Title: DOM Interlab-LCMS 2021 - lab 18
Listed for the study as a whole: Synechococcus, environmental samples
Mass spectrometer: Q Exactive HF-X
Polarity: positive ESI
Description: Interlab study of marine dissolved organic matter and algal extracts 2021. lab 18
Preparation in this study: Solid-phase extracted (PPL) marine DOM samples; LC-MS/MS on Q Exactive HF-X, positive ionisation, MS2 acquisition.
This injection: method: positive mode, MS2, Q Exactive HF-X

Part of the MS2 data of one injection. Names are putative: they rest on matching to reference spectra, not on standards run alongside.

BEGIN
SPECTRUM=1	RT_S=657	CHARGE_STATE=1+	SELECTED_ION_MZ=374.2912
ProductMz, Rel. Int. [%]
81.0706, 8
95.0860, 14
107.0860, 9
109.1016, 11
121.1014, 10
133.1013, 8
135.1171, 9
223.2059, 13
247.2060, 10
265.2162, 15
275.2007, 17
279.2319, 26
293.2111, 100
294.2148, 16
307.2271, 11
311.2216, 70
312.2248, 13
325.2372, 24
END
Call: Peaks explained: 325.2372 C19H33O4+, 311.2216 C18H31O4+, 293.2111 C18H29O3+, 279.2319 C18H31O2+, 275.2007 C18H27O2+, 265.2162 C17H29O2+. Likely formula C20H36O5 ([M+NH4]+, ion C20H40NO5+). Estimated probability 0.93.

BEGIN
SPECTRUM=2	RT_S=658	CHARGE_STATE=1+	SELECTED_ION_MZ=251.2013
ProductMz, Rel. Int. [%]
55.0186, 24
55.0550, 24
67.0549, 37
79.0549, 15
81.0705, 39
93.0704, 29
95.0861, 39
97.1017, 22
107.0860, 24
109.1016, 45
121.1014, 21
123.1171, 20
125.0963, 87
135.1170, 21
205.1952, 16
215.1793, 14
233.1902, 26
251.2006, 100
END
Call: The ion is C16H27O2+. Estimated probability 1.00.

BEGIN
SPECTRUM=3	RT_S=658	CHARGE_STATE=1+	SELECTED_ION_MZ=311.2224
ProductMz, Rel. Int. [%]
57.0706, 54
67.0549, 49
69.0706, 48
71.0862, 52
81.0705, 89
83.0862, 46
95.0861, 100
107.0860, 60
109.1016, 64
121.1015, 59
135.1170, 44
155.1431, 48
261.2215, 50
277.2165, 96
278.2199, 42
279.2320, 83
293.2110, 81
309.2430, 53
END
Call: Peaks explained: 293.2110 C18H29O3+, 121.1015 C9H13+, 109.1016 C8H13+, 107.0860 C8H11+, 95.0861 C7H11+, 81.0705 C6H9+. The ion is C18H31O4+. Estimated probability 1.00. May be an in-source fragment of 1.

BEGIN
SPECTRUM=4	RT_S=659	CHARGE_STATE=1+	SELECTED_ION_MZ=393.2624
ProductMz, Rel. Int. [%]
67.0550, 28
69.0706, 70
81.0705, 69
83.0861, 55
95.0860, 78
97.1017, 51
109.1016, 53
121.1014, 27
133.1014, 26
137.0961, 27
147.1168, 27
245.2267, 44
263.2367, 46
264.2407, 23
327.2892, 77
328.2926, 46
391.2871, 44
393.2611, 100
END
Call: The ion is C21H38NaO5+. This ion alone may not settle the call. Estimated probability 0.92.

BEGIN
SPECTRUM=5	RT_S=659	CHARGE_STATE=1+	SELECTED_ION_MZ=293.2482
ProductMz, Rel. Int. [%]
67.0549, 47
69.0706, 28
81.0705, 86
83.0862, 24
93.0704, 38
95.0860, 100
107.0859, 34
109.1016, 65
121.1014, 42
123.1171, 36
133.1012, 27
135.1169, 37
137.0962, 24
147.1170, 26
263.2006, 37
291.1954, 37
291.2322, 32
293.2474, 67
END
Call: Assigned ions: 109.1016 C8H13+, 95.0860 C7H11+, 81.0705 C6H9+. The ion is C19H33O2+. Estimated probability 1.00.

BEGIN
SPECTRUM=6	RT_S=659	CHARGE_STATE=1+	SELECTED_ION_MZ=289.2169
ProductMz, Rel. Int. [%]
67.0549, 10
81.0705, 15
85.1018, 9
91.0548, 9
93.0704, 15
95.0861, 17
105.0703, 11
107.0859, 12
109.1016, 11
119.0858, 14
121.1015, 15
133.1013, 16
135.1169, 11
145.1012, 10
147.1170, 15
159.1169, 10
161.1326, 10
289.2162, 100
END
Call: The ion is C19H29O2+. Estimated probability 1.00.

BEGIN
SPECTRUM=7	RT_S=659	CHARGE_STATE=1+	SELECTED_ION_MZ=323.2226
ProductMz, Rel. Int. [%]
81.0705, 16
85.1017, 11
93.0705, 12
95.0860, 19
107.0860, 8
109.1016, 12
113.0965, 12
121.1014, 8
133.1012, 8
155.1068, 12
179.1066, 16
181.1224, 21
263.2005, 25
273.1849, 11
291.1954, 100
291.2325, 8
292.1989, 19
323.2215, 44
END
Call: Fragment formulas: 291.1954 C18H27O3+, 263.2005 C17H27O2+, 181.1224 C11H17O2+, 95.0860 C7H11+. The ion is C19H31O4+. Estimated probability 1.00.

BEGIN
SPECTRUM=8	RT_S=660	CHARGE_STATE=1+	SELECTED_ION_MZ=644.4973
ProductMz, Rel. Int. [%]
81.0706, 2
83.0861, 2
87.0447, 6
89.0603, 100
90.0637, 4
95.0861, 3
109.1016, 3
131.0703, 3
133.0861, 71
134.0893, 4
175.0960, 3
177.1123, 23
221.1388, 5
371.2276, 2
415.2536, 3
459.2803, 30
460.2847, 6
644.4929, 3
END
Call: Likely formula C32H66O11 ([M+NH4]+, ion C32H70NO11+). Estimated probability 0.89.
Possible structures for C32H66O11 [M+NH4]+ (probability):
- CCCCCCCCCCCCOCCOCCOCCOCCOCCOCCOCCOCCOCCOCCO (37%)
- CC(C)CC(C)CC(CC(C)C)OCCOCCOCCOCCOCCOCCOCCOCCOCCOCCO (6%)
- CCCCCCCCCCC(C)OCCOCCOCCOCCOCCOCCOCCOCCOCCOCCO (in silico) (4%)
- none of these (53%)

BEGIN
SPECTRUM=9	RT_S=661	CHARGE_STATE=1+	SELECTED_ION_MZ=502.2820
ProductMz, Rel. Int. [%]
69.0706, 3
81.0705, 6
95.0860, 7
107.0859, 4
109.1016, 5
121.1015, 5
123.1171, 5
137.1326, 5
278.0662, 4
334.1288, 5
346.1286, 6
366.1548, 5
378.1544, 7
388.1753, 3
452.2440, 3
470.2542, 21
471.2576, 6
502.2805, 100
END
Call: Assigned ions: 470.2542 C27H36NO6+, 378.1544 C19H24NO7+, 346.1286 C18H20NO6+, 334.1288 C17H20NO6+, 95.0860 C7H11+, 81.0705 C6H9+. The ion is C28H40NO7+. Estimated probability 0.95.

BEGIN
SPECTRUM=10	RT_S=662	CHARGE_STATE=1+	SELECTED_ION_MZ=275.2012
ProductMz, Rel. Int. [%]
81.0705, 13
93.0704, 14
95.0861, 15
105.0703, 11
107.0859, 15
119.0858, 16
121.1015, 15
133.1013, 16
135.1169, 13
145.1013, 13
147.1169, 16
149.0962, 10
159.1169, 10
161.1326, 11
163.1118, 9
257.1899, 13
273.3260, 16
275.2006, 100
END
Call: The ion is C18H27O2+. Estimated probability 0.99.

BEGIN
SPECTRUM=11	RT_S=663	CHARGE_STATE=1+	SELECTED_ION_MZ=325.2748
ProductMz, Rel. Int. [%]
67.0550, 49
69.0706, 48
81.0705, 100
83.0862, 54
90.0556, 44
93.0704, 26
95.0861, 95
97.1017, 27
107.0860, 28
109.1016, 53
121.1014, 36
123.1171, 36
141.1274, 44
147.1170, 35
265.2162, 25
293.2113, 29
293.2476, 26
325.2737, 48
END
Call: Fragments: 95.0861 C7H11+, 81.0705 C6H9+. The ion is C20H37O3+. Estimated probability 0.99.

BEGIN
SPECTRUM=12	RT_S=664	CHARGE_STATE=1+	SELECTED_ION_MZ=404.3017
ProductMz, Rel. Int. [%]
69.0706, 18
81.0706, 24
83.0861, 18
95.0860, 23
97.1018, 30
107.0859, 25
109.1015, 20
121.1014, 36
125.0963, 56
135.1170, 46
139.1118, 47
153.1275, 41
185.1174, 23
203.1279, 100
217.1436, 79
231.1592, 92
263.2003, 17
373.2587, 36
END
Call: Main product ions: 231.1592 C12H23O4+, 217.1436 C11H21O4+, 203.1279 C10H19O4+, 139.1118 C9H15O+, 135.1170 C10H15+, 125.0963 C8H13O+. Likely formula C21H38O6 ([M+NH4]+, ion C21H42NO6+). Estimated probability 0.96.

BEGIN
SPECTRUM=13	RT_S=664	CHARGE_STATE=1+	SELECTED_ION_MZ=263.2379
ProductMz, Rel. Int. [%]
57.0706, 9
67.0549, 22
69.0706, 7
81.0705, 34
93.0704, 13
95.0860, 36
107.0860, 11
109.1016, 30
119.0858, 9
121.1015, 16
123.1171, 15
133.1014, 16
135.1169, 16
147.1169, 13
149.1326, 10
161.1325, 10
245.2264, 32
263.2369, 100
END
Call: The ion is C18H31O+. Estimated probability 1.00.

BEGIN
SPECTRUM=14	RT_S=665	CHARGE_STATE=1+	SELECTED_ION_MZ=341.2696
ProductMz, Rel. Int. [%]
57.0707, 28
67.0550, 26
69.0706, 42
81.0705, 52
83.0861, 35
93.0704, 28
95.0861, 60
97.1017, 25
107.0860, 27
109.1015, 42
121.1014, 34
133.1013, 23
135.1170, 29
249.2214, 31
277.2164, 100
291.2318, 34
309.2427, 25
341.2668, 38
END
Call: Likely formula C20H36O4 ([M+H]+, ion C20H37O4+). Estimated probability 0.84.
Possible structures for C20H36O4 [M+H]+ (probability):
- dimethyl (E)-octadec-9-enedioate, COC(=O)CCCCCCCC=CCCCCCCCC(=O)OC (43%)
- none of these (57%)

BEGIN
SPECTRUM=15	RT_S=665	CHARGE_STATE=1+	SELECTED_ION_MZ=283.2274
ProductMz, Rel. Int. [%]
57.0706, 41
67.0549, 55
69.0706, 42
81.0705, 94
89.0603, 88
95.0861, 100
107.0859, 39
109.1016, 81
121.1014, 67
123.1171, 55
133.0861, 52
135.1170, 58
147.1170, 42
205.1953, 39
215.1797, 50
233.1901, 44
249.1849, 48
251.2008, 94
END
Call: Peaks explained: 251.2008 C16H27O2+, 95.0861 C7H11+, 81.0705 C6H9+. The ion is C17H31O3+. Estimated probability 0.99.

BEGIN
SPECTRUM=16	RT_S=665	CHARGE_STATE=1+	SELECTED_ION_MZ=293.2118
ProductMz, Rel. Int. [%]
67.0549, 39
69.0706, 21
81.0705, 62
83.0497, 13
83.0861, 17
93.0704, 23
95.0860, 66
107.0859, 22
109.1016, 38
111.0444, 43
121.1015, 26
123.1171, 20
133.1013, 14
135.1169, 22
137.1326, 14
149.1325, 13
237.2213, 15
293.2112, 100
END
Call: Main product ions: 111.0444 C6H7O2+, 95.0860 C7H11+, 81.0705 C6H9+. The ion is C18H29O3+. Estimated probability 1.00.

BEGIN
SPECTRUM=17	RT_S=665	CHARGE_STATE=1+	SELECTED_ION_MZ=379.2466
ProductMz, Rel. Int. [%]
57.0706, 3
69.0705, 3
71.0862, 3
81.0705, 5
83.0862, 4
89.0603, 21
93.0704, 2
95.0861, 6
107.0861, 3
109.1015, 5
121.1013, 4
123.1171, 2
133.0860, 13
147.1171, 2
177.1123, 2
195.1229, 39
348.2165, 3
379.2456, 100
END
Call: Assigned ions: 195.1229 C8H19O5+, 109.1015 C8H13+, 95.0861 C7H11+, 81.0705 C6H9+. Likely formula C20H36O5 ([M+Na]+, ion C20H36NaO5+). Estimated probability 0.95.

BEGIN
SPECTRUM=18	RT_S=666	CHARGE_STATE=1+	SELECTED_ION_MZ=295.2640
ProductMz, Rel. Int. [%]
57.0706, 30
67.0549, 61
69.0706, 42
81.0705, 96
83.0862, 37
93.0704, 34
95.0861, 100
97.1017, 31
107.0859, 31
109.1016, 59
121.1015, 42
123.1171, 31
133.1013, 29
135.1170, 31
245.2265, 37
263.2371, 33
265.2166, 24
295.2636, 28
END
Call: The ion is C19H35O2+. Estimated probability 1.00.

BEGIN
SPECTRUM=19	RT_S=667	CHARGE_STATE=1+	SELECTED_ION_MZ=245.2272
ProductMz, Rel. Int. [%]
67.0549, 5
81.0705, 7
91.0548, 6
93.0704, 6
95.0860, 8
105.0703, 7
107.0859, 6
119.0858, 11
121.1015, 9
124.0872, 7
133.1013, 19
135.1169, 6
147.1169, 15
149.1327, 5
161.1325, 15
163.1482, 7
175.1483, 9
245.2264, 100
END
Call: Main product ions: 161.1325 C12H17+, 147.1169 C11H15+, 133.1013 C10H13+. The ion is C18H29+. Estimated probability 1.00. Possibly an in-source product of 13.

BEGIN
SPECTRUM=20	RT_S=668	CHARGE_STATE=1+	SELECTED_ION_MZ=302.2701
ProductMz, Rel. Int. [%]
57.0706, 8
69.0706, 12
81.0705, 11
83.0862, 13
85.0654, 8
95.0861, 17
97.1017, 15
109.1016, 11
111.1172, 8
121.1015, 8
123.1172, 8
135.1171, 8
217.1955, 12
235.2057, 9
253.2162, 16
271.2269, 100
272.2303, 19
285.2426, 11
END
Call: The ion is C17H36NO3+. Estimated probability 1.00.

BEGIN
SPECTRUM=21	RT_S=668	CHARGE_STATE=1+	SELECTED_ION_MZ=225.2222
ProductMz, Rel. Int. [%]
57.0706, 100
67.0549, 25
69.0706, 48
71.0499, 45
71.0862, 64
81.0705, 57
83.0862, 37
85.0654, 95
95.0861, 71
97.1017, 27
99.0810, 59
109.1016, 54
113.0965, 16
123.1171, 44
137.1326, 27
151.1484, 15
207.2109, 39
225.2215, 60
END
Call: The ion is C15H29O+. Estimated probability 1.00.

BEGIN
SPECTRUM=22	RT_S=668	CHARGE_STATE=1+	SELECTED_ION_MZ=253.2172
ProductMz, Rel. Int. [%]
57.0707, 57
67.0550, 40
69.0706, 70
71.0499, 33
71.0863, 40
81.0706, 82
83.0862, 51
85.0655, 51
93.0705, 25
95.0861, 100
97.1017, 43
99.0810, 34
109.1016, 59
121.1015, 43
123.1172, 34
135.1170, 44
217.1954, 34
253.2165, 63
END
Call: The ion is C16H29O2+. Estimated probability 1.00. Possibly an in-source product of 20.

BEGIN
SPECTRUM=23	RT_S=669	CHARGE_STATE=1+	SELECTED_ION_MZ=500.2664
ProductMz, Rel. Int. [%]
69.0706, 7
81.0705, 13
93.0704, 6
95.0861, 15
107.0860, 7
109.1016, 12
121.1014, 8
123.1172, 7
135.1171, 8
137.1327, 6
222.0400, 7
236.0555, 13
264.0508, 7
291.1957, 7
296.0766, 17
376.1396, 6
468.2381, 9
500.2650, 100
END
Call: Likely formula C28H37NO7 ([M+H]+, ion C28H38NO7+). Estimated probability 0.92.

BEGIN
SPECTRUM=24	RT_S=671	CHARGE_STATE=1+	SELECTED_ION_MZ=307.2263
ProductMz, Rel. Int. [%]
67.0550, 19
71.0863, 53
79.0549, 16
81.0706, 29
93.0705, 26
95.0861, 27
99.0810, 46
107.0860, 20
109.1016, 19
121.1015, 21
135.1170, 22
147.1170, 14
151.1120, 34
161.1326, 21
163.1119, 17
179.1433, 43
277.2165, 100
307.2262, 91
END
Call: Assigned ions: 277.2165 C18H29O2+, 179.1433 C12H19O+, 99.0810 C6H11O+, 71.0863 C5H11+. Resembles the [M+H]+ spectrum of FA 18:3;O (m/z 295.2268); the precursor differs by +C. Ion C19H31O3+, neutral C19H30O3. Treat the relationship as a lead only.

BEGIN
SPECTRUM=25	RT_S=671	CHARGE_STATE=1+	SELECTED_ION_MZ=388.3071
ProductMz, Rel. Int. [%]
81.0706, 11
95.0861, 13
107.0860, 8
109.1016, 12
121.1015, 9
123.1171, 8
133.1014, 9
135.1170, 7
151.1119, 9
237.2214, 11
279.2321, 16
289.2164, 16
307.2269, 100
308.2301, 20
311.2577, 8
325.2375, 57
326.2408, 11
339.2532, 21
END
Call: Peaks explained: 339.2532 C20H35O4+, 325.2375 C19H33O4+, 307.2269 C19H31O3+, 279.2321 C18H31O2+. Likely formula C21H38O5 ([M+NH4]+, ion C21H42NO5+). Estimated probability 0.95.

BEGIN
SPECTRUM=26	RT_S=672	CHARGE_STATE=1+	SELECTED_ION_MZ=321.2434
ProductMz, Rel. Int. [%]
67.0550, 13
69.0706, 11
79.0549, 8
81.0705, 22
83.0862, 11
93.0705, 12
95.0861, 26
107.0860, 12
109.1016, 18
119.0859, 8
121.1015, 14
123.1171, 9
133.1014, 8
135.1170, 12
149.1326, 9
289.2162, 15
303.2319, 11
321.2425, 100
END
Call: The ion is C20H33O3+. Estimated probability 1.00.

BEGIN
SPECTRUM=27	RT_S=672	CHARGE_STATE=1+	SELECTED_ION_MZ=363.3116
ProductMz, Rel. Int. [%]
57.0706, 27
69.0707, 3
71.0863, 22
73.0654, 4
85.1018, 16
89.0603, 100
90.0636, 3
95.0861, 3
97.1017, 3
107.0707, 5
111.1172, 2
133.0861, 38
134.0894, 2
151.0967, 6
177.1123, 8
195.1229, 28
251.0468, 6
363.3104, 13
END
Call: Fragment formulas: 195.1229 C8H19O5+, 57.0706 C4H9+. Neutral formula C20H42O5 ([M+H]+); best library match 3,6,9,12-Tetraoxatetracosan-1-ol, SMILES CCCCCCCCCCCCOCCOCCOCCOCCO. Branching and double-bond position are not determined by this spectrum.

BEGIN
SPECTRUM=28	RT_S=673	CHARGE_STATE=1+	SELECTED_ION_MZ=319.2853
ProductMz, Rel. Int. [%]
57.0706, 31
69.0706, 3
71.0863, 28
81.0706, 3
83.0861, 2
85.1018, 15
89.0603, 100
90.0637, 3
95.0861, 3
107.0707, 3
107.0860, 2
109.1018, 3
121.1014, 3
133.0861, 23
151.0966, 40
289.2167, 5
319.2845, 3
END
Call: [M+H]+ of Triethylene Glycol Monododecyl Ether (C18H38O4); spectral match. CCCCCCCCCCCCOCCOCCOCCO Chain isomers are possible.

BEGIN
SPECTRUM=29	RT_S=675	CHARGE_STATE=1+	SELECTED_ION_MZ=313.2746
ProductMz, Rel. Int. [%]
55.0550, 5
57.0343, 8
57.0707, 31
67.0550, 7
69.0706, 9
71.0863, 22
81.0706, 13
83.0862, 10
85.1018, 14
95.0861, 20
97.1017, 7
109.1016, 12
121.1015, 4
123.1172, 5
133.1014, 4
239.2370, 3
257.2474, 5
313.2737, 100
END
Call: The ion is C19H37O3+. Estimated probability 1.00.
